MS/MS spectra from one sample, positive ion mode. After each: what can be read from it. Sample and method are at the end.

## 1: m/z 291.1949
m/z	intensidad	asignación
57.0703	5
59.0497	8
67.0546	10	C5H7+
69.0702	5	C5H9+
71.0859	7
79.0545	9	C6H7+
81.0701	11	C6H9+
83.0858	5	C6H11+
91.0542	5	C7H7+
93.0700	9	C7H9+ (loss of C11H18O3)
95.0490	8	C6H7O+ (loss of C12H20O2)
95.0857	10	C7H11+ (loss of C11H16O3)
105.0702	6	C8H9+ (loss of C10H18O3)
107.0493	7	C7H7O+ (loss of C11H20O2)
107.0856	11	C8H11+ (loss of C10H16O3)
109.0285	9
109.1014	6	C8H13+ (loss of C10H14O3)
119.0857	7	C9H11+ (loss of C9H16O3)
121.1011	7	C9H13+ (loss of C9H14O3)
123.0806	9	C8H11O+ (loss of C10H16O2)
133.1012	4	C10H13+ (loss of C8H14O3)
145.1013	4	C11H13+ (loss of C7H14O3)
149.0967	6	C10H13O+ (loss of C8H14O2)
151.0753	6
161.0967	6	C11H13O+ (loss of C7H14O2)
263.2006	5
273.1862	8	C18H25O2+ (loss of H2O)
291.1953	100	C18H27O3+ precursor
-> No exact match. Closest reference: FA 18:3;O2 ([M+H-H2O]+ 293.2111), shifted by -2.0157 (-H2). That gives C18H27O3+. The formula is firmer than the structure. Eluted at 5.5 min.

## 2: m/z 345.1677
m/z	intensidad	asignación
57.0705	3	C4H9+
69.0701	3	C5H9+
71.0858	4	C5H11+
91.0543	4	C7H7+
93.0701	6	C7H9+
95.0857	7	C7H11+
97.1013	3	C7H13+
105.0338	5	C7H5O+
105.0703	4	C8H9+
107.0854	3	C8H11+
109.1010	3	C8H13+
125.0960	4	C8H13O+
133.1019	4	C10H13+
147.1177	4	C11H15+ (loss of C7H11NaO5)
151.1124	3	C10H15O+ (loss of C8H11NaO4)
159.1166	3	C12H15+ (loss of C6H11NaO5)
170.8931	3
175.1120	6	C12H15O+ (loss of C6H11NaO4)
190.1688	3
296.1136	3
345.1674	100	C18H26NaO5+ precursor
-> Ion C18H26NaO5+, likely [M+Na]+ of C18H26O5; structure open. Eluted at 5.6 min.
Structure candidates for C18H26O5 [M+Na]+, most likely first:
  Zeranol, CC1CCCC(O)CCCCCc2cc(O)cc(O)c2C(=O)O1: 31%
  something else: 69%

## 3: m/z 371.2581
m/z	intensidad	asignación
81.0700	7	C6H9+
89.0597	9
93.0699	4	C7H9+
95.0858	7	C7H11+
105.0700	8	C8H9+
107.0857	6	C8H11+
109.1013	4
119.0856	5	C9H11+
133.0859	4
133.1013	8	C10H13+
145.1013	31	C11H13+
147.1169	85	C11H15+
148.1204	5
157.1016	4
159.1167	7	C12H15+
161.1323	11	C12H17+
165.1271	9	C11H17O+
197.1329	5	C15H17+ (loss of C9H18O3)
199.1481	13	C15H19+ (loss of C9H16O3)
201.1641	4
211.1481	8	C16H19+ (loss of C8H16O3)
213.1644	8	C16H21+ (loss of C8H14O3)
243.1388	5	C16H19O2+ (loss of C8H16O)
307.2414	16	C23H31+ (loss of CH2O2 + H2O)
325.2526	100	C23H33O+ (loss of CH2O2)
326.2569	8
335.2367	10	C24H31O+ (loss of 2 H2O)
353.2473	19	C24H33O2+ (loss of H2O)
-> The ion is C24H35O3+. Eluted at 5.5 min.

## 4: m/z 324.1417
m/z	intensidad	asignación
57.0703	8	C4H9+
67.0546	21	C5H7+
69.0702	20	C5H9+
71.0858	16	C5H11+
79.0545	8	C6H7+
81.0701	52	C6H9+
93.0701	16	C7H9+
95.0857	38	C7H11+
99.0803	16	C6H11O+
105.0337	40	C7H5O+
105.0699	6	C8H9+
107.0492	8	C7H7O+
107.0856	24	C8H11+
109.1014	23	C8H13+
115.0390	9	C5H7O3+
121.1014	7	C9H13+
123.1170	70	C9H15+
125.0965	9	C8H13O+ (loss of C6H10NNaO5)
135.1163	6	C10H15+ (loss of C4H8NNaO6)
137.0963	7	C9H13O+ (loss of C5H10NNaO5)
145.0649	22	C10H9O+ (loss of C4H14NNaO5)
151.0754	15	C9H11O2+ (loss of C5H12NNaO4)
153.0912	15	C9H13O2+ (loss of C5H10NNaO4)
155.0315	100	C5H8NaO4+ (loss of C9H15NO2)
277.1406	66
278.2109	50
305.2106	6
324.1412	20	C14H23NNaO6+ precursor
-> Ion C14H23NNaO6+, likely [M+Na]+ of C14H23NO6; structure open. Eluted at 5.6 min.

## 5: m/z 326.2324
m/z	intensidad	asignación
55.0546	17	C4H7+
67.0546	33	C5H7+
69.0702	14	C5H9+
71.0859	47	C5H11+
81.0701	26	C6H9+
83.0857	14	C6H11+
93.0700	35	C7H9+
95.0856	100	C7H11+
97.1013	17	C7H13+
99.0805	35	C6H11O+
100.1120	27	C6H14N+
105.0337	66	C7H5O+
106.0369	17
107.0859	25	C8H11+
109.1013	73	C8H13+
119.0857	27	C9H11+
121.1013	20	C9H13+
125.0959	24	C8H13O+
126.1277	35	C8H16N+
135.1169	18	C10H15+ (loss of C8H17NO4)
137.0963	40	C9H13O+ (loss of C9H19NO3)
145.0648	22	C10H9O+ (loss of C8H23NO3)
155.0314	13
155.1068	95	C9H15O2+ (loss of C9H17NO2)
163.1116	13	C11H15O+ (loss of C7H17NO3)
172.1334	19	C9H18NO2+ (loss of C9H14O2)
210.1487	34	C12H20NO2+ (loss of C6H12O2)
326.2338	95	C18H32NO4+ precursor
-> The ion is C18H32NO4+. Eluted at 5.6 min.

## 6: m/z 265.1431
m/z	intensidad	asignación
57.0704	5	C4H9+
67.0547	5	C5H7+ (loss of C10H14O4)
69.0702	4	C5H9+ (loss of C10H12O4)
71.0858	3	C5H11+ (loss of C10H10O4)
79.0546	5	C6H7+ (loss of C9H14O4)
81.0701	10	C6H9+ (loss of C9H12O4)
91.0542	3	C7H7+ (loss of C8H14O4)
93.0700	25	C7H9+ (loss of C8H12O4)
95.0857	8	C7H11+ (loss of C8H10O4)
107.0856	11	C8H11+ (loss of C7H10O4)
109.1016	5	C8H13+ (loss of C7H8O4)
117.0697	4	C9H9+ (loss of C6H12O4)
121.0649	5	C8H9O+ (loss of C7H12O3)
121.1012	6	C9H13+ (loss of C6H8O4)
131.0855	3	C10H11+ (loss of C5H10O4)
135.0805	13	C9H11O+ (loss of C6H10O3)
135.1169	3	C10H15+ (loss of C5H6O4)
145.0648	6	C10H9O+ (loss of C5H12O3)
149.0960	3	C10H13O+ (loss of C5H8O3)
150.9841	3
153.0911	5	C9H13O2+ (loss of C6H8O2)
163.1120	3	C11H15O+ (loss of C4H6O3)
176.0831	14	C11H12O2+•
189.0913	8	C12H13O2+ (loss of C3H8O2)
205.1954	19
221.1176	7	C13H17O3+ (loss of C2H4O)
247.2063	8
265.1436	100	C15H21O4+ precursor
-> The ion is C15H21O4+. Eluted at 5.6 min.

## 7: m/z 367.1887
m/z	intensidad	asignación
57.0703	3
134.9841	4
152.9949	25	C3H6O5P+
162.9792	24	C4H4O5P+
180.9898	100	C4H6O6P+ (loss of C12H26O)
198.9998	6	C4H8O7P+ (loss of C12H24)
211.0944	6
237.0524	10	C8H14O6P+ (loss of C8H18O)
255.0634	5	C8H16O7P+ (loss of C8H16)
-> Ion C16H32O7P+, likely [M+H]+ of C16H31O7P; structure open. Class: Organic phosphonic acids and derivatives. Eluted at 5.5 min.
Structure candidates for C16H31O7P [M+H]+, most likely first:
  CCCCOC(=O)CC(C(=O)O)P(=O)(OCCCC)OCCCC (in silico): 7%
  CCCCOC(=O)CC(C(=O)OCCCC)P(=O)(OCC)OCC (in silico): 5%
  something else: 88%

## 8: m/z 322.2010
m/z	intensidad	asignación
71.0859	69	C5H11+
81.0702	7	C6H9+
95.0858	7	C7H11+
99.0805	46	C6H11O+
106.0653	19	C7H8N+
107.0856	7	C8H11+
109.0651	7	C7H9O+
109.1016	7	C8H13+
120.0809	16	C8H10N+
121.1015	4
132.0811	6	C9H10N+ (loss of C9H18O4)
144.0811	4
146.0965	23	C10H12N+ (loss of C8H16O4)
148.1118	14	C10H14N+ (loss of C8H14O4)
153.0908	4
160.0761	10	C10H10NO+ (loss of C8H18O3)
174.0916	75	C11H12NO+ (loss of C7H16O3)
176.0708	11	C10H10NO2+ (loss of C8H18O2)
192.1017	4	C11H14NO2+ (loss of C7H14O2)
228.1755	8	C16H22N+ (loss of C2H6O4)
244.1702	4	C16H22NO+ (loss of C2H6O3)
246.1854	24	C16H24NO+ (loss of C2H4O3)
254.1531	4
272.1646	60	C17H22NO2+ (loss of CH6O2)
290.1750	100	C17H24NO3+ (loss of CH4O)
291.1787	8
304.1918	9	C18H26NO3+ (loss of H2O)
322.2037	11	C18H28NO4+ precursor
-> Ion C18H28NO4+, likely [M+H]+ of C18H27NO4; structure open. Eluted at 5.5 min.

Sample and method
Sample origin: Homo sapiens
Instrument: Q Exactive
Method: C18 RP-UHPLC Q Exactive positive
Swab type: S2
Material: feces
Extract: 50% methanol
Project: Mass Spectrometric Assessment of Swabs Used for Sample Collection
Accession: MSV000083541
